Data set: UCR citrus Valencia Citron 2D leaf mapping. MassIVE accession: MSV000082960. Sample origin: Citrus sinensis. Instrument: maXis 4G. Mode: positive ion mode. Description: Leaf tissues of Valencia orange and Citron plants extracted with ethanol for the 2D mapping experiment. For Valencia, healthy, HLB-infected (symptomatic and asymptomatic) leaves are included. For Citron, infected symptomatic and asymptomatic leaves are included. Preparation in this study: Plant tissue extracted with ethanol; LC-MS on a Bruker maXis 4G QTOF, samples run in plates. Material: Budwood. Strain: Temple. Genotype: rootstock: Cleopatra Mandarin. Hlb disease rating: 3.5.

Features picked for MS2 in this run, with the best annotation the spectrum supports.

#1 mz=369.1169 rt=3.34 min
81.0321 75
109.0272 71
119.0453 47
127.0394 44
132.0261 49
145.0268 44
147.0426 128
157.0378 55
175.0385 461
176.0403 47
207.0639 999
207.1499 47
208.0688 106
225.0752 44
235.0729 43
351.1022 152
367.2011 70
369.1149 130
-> Ion formula C17H21O9+; adduct and structure open. Likely class: Cinnamic acids and derivatives.
Peak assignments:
  81.0321: C5H5O+
  109.0272: C6H5O2+
  127.0394: C6H7O3+
  145.0268: C9H5O2+
  147.0426: C9H7O2+
  175.0385: C10H7O3+
  207.0639: C11H11O4+
  225.0752: C11H13O5+
  235.0729: C16H11O2+
  369.1149: C17H21O9+ precursor

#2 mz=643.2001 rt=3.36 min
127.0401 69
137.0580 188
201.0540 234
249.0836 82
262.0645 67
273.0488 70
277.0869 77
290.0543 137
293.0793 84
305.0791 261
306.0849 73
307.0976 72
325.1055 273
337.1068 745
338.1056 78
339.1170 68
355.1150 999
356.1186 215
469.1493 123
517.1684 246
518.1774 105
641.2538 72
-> Ion formula C32H35O14+; adduct and structure open. Likely class: 2-arylbenzofuran flavonoids.
Peak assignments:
  137.0580: C8H9O2+
  201.0540: C12H9O3+
  293.0793: C18H13O4+
  305.0791: C19H13O4+
  325.1055: C19H17O5+
  337.1068: C20H17O5+
  339.1170: C27H15+
  355.1150: C20H19O6+
  517.1684: C26H29O11+

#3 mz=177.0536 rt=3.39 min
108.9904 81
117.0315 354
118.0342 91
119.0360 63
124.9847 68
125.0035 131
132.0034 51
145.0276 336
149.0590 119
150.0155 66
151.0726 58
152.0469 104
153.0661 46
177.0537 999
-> Likely formula C10H8O3 ([M+H]+, ion C10H9O3+).
Peak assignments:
  117.0315: C8H5O+ loss of C2H4O2
  145.0276: C9H5O2+ loss of CH4O
  149.0590: C9H9O2+ loss of CO
  177.0537: C10H9O3+ precursor

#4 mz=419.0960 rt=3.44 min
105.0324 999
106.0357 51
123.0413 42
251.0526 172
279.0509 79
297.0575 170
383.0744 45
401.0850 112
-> Ion formula C20H19O10+; adduct and structure open. Likely class: Organooxygen compounds.
Peak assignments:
  105.0324: C7H5O+
  251.0526: C12H11O6+
  297.0575: C13H13O8+
  383.0744: C20H15O8+ loss of 2 H2O
  401.0850: C20H17O9+ loss of H2O

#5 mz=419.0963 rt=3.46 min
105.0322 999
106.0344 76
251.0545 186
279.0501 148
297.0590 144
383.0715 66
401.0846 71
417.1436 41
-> Ion formula C20H19O10+; adduct and structure open. Likely class: Organooxygen compounds.
Peak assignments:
  105.0322: C7H5O+
  251.0545: C12H11O6+
  279.0501: C13H11O7+
  297.0590: C13H13O8+
  383.0715: C20H15O8+ loss of 2 H2O
  401.0846: C20H17O9+ loss of H2O
